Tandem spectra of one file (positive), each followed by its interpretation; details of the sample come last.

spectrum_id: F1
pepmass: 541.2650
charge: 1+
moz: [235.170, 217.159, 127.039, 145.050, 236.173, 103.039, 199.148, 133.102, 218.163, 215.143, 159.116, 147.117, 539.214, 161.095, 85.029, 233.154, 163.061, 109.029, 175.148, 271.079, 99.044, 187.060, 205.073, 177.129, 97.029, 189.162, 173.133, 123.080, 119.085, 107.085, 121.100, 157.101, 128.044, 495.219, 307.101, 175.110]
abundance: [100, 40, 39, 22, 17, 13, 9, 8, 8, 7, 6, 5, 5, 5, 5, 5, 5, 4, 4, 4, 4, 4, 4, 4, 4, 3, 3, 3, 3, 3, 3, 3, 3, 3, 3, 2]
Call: Likely formula C27H40O11 ([M+H]+, ion C27H41O11+). Retention time: 272 s.
Peak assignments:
- 85.029: C4H5O2+
- 99.044: C5H7O2+
- 103.039: C4H7O3+
- 109.029: C6H5O2+
- 127.039: C6H7O3+
- 133.102: C10H13+
- 145.050: C6H9O4+
- 147.117: C11H15+
- 159.116: C12H15+
- 161.095: C11H13O+
- 175.148: C13H19+
- 187.060: C8H11O5+
- 199.148: C15H19+
- 215.143: C15H19O+
- 217.159: C15H21O+
- 233.154: C15H21O2+
- 235.170: C15H23O2+

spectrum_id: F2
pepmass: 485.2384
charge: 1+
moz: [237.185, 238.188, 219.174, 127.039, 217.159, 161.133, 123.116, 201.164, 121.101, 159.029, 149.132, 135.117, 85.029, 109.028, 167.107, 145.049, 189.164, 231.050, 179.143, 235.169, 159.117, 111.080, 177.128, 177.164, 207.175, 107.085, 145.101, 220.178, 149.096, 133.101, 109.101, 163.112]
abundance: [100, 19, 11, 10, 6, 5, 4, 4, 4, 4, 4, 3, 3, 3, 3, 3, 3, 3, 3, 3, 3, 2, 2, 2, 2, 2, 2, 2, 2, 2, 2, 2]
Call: Ion formula C24H37O10+; adduct and structure open. Class: Prenol lipids. Retention time: 273 s.
Peak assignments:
- 123.116: C9H15+
- 127.039: C6H7O3+
- 161.133: C12H17+
- 201.164: C15H21+
- 217.159: C15H21O+
- 219.174: C15H23O+
- 237.185: C15H25O2+

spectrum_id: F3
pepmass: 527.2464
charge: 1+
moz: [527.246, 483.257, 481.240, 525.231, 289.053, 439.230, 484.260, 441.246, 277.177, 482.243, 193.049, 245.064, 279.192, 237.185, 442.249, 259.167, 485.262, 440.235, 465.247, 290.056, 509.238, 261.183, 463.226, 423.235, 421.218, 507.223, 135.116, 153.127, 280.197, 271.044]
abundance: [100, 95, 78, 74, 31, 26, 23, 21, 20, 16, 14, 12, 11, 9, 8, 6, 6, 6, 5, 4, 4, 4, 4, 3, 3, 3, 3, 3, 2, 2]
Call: Likely formula C24H40O11 ([M+Na]+, ion C24H40NaO11+). Retention time: 276 s.
Peak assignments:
- 193.049: C10H9O4+
- 237.185: C15H25O2+
- 245.064: C8H14NaO7+
- 259.167: C15H24NaO2+
- 261.183: C15H26NaO2+
- 277.177: C15H26NaO3+
- 279.192: C15H28NaO3+
- 289.053: C9H14NaO9+
- 439.230: C21H36NaO8+ loss of C3H4O3
- 441.246: C21H38NaO8+ loss of C3H2O3
- 465.247: C23H38NaO8+ loss of CH2O3
- 481.240: C23H38NaO9+ loss of CH2O2
- 483.257: C23H40NaO9+ loss of CO2
- 527.246: C24H40NaO11+ (precursor)

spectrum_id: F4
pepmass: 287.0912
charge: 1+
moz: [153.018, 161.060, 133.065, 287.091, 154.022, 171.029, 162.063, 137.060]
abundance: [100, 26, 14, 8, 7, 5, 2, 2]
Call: [M+H]+ of isosakuranetin (C16H14O5); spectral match. COc1ccc(C2CC(=O)c3c(O)cc(O)cc3O2)cc1. Compound class: Phenylpropanoids and polyketides / Flavonoids. Retention time: 276 s.
Peak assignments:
- 133.065: C9H9O+ loss of C7H6O4
- 137.060: C8H9O2+ loss of C8H6O3
- 153.018: C7H5O4+ loss of C9H10O
- 161.060: C10H9O2+ loss of C6H6O3
- 287.091: C16H15O5+ (precursor)

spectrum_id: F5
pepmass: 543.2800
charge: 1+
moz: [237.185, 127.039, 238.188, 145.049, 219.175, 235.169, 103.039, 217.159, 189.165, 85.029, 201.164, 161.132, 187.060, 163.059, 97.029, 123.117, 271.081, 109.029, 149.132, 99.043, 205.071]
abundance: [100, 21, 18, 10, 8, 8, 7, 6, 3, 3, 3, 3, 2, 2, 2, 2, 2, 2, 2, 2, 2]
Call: Ion formula C27H43O11+; adduct and structure open. Retention time: 277 s.
Peak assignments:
- 103.039: C4H7O3+
- 127.039: C6H7O3+
- 145.049: C6H9O4+
- 217.159: C15H21O+
- 219.175: C15H23O+
- 235.169: C15H23O2+
- 237.185: C15H25O2+

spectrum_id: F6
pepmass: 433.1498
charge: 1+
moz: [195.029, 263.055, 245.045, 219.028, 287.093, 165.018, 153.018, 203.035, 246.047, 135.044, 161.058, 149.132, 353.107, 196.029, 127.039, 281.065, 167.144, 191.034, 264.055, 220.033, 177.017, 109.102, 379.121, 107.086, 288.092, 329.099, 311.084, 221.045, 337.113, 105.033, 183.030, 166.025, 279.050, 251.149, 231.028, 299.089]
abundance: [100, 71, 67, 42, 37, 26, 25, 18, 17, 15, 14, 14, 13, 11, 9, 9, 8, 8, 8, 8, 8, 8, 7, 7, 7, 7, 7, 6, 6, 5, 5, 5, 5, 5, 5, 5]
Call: Likely formula C22H24O9 ([M+H]+, ion C22H25O9+). Class: Flavonoids. Retention time: 277 s.
Structure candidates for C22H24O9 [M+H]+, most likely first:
- Isosakuranetin 7-O-rhamnoside, COc1ccc(C2CC(=O)c3c(O)cc(OC4OC(C)C(O)C(O)C4O)cc3O2)cc1 0.06
- COc1ccc(C2CC(=O)c3c(O)cc(O)c(C4OC(C)C(O)C(O)C4O)c3O2)cc1 (in silico) 0.04
- something else 0.90
Peak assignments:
- 105.033: C7H5O+
- 107.086: C8H11+
- 127.039: C6H7O3+
- 135.044: C8H7O2+
- 149.132: C11H17+
- 153.018: C7H5O4+
- 165.018: C8H5O4+
- 167.144: C11H19O+
- 177.017: C9H5O4+
- 191.034: C10H7O4+
- 195.029: C9H7O5+
- 203.035: C11H7O4+
- 219.028: C11H7O5+
- 231.028: C12H7O5+
- 245.045: C13H9O5+ loss of C9H16O4
- 263.055: C13H11O6+ loss of C9H14O3
- 279.050: C13H11O7+ loss of C9H14O2
- 281.065: C13H13O7+ loss of C9H12O2

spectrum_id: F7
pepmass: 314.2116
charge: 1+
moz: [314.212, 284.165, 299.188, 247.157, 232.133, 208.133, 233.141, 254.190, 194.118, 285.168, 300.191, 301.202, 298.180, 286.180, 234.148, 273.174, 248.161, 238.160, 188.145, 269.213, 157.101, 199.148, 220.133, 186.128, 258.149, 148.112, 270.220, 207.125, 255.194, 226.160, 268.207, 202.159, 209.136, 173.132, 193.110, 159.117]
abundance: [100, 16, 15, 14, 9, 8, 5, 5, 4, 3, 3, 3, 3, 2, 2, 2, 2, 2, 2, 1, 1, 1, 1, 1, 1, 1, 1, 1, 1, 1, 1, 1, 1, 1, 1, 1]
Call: Tentative composition C20H28NO2+. Retention time: 280 s.
Peak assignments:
- 148.112: C10H14N+ loss of C10H14O2
- 157.101: C12H13+ loss of C8H15NO2
- 159.117: C12H15+ loss of C8H13NO2
- 173.132: C13H17+ loss of C7H11NO2
- 186.128: C13H16N+ loss of C7H12O2
- 194.118: C11H16NO2+ loss of C9H12
- 199.148: C15H19+ loss of C5H9NO2
- 202.159: C14H20N+ loss of C6H8O2
- 208.133: C12H18NO2+ loss of C8H10
- 220.133: C13H18NO2+ loss of C7H10
- 232.133: C14H18NO2+ loss of C6H10
- 233.141: C14H19NO2+•
- 234.148: C14H20NO2+ loss of C6H8
- 238.160: C17H20N+ loss of C3H8O2
- 247.157: C15H21NO2+•
- 254.190: C18H24N+ loss of C2H4O2
- 258.149: C16H20NO2+ loss of C4H8
- 284.165: C18H22NO2+ loss of C2H6
- 286.180: C18H24NO2+ loss of C2H4
- 298.180: C19H24NO2+ loss of CH4
- 299.188: C19H25NO2+•
- 314.212: C20H28NO2+ (precursor)

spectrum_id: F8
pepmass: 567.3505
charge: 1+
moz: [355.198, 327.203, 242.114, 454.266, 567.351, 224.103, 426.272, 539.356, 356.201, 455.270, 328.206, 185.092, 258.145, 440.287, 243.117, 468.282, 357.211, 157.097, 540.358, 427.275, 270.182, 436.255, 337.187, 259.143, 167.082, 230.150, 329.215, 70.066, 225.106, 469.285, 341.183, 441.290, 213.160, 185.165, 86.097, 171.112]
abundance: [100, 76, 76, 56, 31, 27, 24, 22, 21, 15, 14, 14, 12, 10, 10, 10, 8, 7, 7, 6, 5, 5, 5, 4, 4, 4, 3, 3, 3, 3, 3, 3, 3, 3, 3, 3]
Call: Likely formula C27H46N6O7 ([M+H]+, ion C27H47N6O7+). Class: Carboxylic acids and derivatives. Retention time: 283 s.
Structure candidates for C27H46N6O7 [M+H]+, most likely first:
- Cyclo(glycylleucylvalylleucylprolylseryl), CC(C)CC1N=C(O)C(C(C)C)N=C(O)C(CC(C)C)N=C(O)CN=C(O)C(CO)N=C(O)C2CCCN2C1=O 0.09
- CCC(C)C1NC(=O)CNC(=O)C(CO)NC(=O)C2CCCN2C(=O)C(C(C)CC)NC(=O)C(C(C)C)NC1=O (in silico) 0.06
- something else 0.85
Peak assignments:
- 157.097: C7H13N2O2+
- 167.082: C8H11N2O2+
- 185.092: C8H13N2O3+
- 224.103: C10H14N3O3+
- 242.114: C10H16N3O4+
- 258.145: C11H20N3O4+
- 270.182: C13H24N3O3+
- 327.203: C15H27N4O4+
- 337.187: C16H25N4O4+
- 355.198: C16H27N4O5+
- 426.272: C20H36N5O5+ loss of C7H11NO2
- 436.255: C21H34N5O5+ loss of C6H13NO2
- 440.287: C21H38N5O5+ loss of C6H9NO2
- 454.266: C21H36N5O6+ loss of C6H11NO
- 468.282: C22H38N5O6+ loss of C5H9NO
- 539.356: C26H47N6O6+ loss of CO
- 567.351: C27H47N6O7+ (precursor)

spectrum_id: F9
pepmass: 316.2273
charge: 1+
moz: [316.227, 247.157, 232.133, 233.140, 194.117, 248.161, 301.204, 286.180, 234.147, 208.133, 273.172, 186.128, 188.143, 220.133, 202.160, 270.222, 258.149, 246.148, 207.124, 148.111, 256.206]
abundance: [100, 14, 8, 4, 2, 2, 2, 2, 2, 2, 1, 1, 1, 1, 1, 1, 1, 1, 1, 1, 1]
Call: Ion formula C20H30NO2+; adduct and structure open. Retention time: 283 s.
Peak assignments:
- 148.111: C10H14N+ loss of C10H16O2
- 186.128: C13H16N+ loss of C7H14O2
- 188.143: C13H18N+ loss of C7H12O2
- 194.117: C11H16NO2+ loss of C9H14
- 202.160: C14H20N+ loss of C6H10O2
- 208.133: C12H18NO2+ loss of C8H12
- 220.133: C13H18NO2+ loss of C7H12
- 232.133: C14H18NO2+ loss of C6H12
- 246.148: C15H20NO2+ loss of C5H10
- 247.157: C15H21NO2+•
- 256.206: C18H26N+ loss of C2H4O2
- 258.149: C16H20NO2+ loss of C4H10
- 270.222: C19H28N+ loss of CH2O2
- 286.180: C18H24NO2+ loss of C2H6
- 301.204: C19H27NO2+•
- 316.227: C20H30NO2+ (precursor)

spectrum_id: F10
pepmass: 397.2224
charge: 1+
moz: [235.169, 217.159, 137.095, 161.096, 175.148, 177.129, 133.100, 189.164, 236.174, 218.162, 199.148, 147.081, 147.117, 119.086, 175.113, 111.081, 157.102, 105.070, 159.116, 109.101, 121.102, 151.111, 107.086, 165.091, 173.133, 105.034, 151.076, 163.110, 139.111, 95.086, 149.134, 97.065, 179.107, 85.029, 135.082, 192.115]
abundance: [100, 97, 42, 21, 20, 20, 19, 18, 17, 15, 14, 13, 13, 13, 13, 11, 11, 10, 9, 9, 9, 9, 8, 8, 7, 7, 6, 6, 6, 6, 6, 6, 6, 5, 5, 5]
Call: Likely formula C21H32O7 ([M+H]+, ion C21H33O7+). Retention time: 287 s.
Peak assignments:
- 85.029: C4H5O2+
- 97.065: C6H9O+
- 105.034: C7H5O+
- 105.070: C8H9+
- 107.086: C8H11+
- 109.101: C8H13+
- 111.081: C7H11O+
- 119.086: C9H11+
- 121.102: C9H13+
- 133.100: C10H13+
- 137.095: C9H13O+
- 139.111: C9H15O+
- 147.081: C10H11O+
- 147.117: C11H15+
- 151.111: C10H15O+
- 157.102: C12H13+
- 159.116: C12H15+
- 161.096: C11H13O+
- 165.091: C10H13O2+
- 173.133: C13H17+
- 175.148: C13H19+
- 179.107: C11H15O2+
- 189.164: C14H21+
- 199.148: C15H19+ loss of C6H14O7
- 217.159: C15H21O+ loss of C6H12O6
- 235.169: C15H23O2+ loss of C6H10O5

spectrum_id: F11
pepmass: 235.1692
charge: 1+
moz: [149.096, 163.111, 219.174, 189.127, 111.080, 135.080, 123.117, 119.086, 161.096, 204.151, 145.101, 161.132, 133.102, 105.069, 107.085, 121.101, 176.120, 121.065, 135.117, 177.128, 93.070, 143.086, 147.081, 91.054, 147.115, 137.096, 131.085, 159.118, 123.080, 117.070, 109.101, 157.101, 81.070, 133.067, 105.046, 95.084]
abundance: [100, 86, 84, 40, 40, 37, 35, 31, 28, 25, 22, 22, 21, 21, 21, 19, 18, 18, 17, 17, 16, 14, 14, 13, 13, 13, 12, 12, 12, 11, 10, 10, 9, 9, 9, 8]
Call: Ion formula C15H23O2+; adduct and structure open. Possibly an in-source product of F10. Retention time: 288 s.
Peak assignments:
- 81.070: C6H9+ loss of C9H14O2
- 91.054: C7H7+ loss of C8H16O2
- 93.070: C7H9+ loss of C8H14O2
- 105.069: C8H9+ loss of C7H14O2
- 107.085: C8H11+ loss of C7H12O2
- 109.101: C8H13+ loss of C7H10O2
- 111.080: C7H11O+ loss of C8H12O
- 117.070: C9H9+ loss of C6H14O2
- 119.086: C9H11+ loss of C6H12O2
- 121.065: C8H9O+ loss of C7H14O
- 121.101: C9H13+ loss of C6H10O2
- 123.080: C8H11O+ loss of C7H12O
- 123.117: C9H15+ loss of C6H8O2
- 131.085: C10H11+ loss of C5H12O2
- 133.102: C10H13+ loss of C5H10O2
- 135.080: C9H11O+ loss of C6H12O
- 135.117: C10H15+ loss of C5H8O2
- 137.096: C9H13O+ loss of C6H10O
- 145.101: C11H13+ loss of C4H10O2
- 147.081: C10H11O+ loss of C5H12O
- 149.096: C10H13O+ loss of C5H10O
- 157.101: C12H13+ loss of C3H10O2
- 161.096: C11H13O+ loss of C4H10O
- 161.132: C12H17+ loss of C3H6O2
- 163.111: C11H15O+ loss of C4H8O
- 176.120: C12H16O+•
- 177.128: C12H17O+ loss of C3H6O
- 189.127: C13H17O+ loss of C2H6O
- 204.151: C14H20O+•

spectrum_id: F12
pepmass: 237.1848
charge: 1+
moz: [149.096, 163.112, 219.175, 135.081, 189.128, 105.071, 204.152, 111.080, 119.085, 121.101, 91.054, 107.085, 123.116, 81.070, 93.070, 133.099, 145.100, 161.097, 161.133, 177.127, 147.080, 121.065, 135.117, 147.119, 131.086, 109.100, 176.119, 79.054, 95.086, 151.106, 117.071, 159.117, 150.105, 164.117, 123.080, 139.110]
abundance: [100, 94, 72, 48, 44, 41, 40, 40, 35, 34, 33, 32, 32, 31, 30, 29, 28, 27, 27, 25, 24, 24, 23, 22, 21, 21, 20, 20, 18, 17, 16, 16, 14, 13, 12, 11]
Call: Ion formula C15H25O2+; adduct and structure open. Class: Prenol lipids. Retention time: 289 s.
Peak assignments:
- 79.054: C6H7+ loss of C9H18O2
- 81.070: C6H9+ loss of C9H16O2
- 91.054: C7H7+ loss of C8H18O2
- 93.070: C7H9+ loss of C8H16O2
- 95.086: C7H11+ loss of C8H14O2
- 107.085: C8H11+ loss of C7H14O2
- 109.100: C8H13+ loss of C7H12O2
- 111.080: C7H11O+ loss of C8H14O
- 119.085: C9H11+ loss of C6H14O2
- 121.065: C8H9O+ loss of C7H16O
- 121.101: C9H13+ loss of C6H12O2
- 123.080: C8H11O+ loss of C7H14O
- 123.116: C9H15+ loss of C6H10O2
- 135.081: C9H11O+ loss of C6H14O
- 135.117: C10H15+ loss of C5H10O2
- 149.096: C10H13O+ loss of C5H12O
- 150.105: C10H14O+•
- 159.117: C12H15+ loss of C3H10O2
- 161.133: C12H17+ loss of C3H8O2
- 163.112: C11H15O+ loss of C4H10O
- 176.119: C12H16O+•
- 177.127: C12H17O+ loss of C3H8O
- 189.128: C13H17O+ loss of C2H8O

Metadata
Source given for the study: food metagenome
Instrument: maXis
Preparation in this study: Standard ethanol extraction; C18 reversed-phase UHPLC; Bruker maXis Impact QTOF, positive polarity data-dependent LC-MS/MS.
Treatment: raw
Material: polluted orange inner piece (proximal to pollution on outer skin)
Method: dilution 1x
Extract: ethanol
Project: GFOP - Food - Plate16 fruit/veg
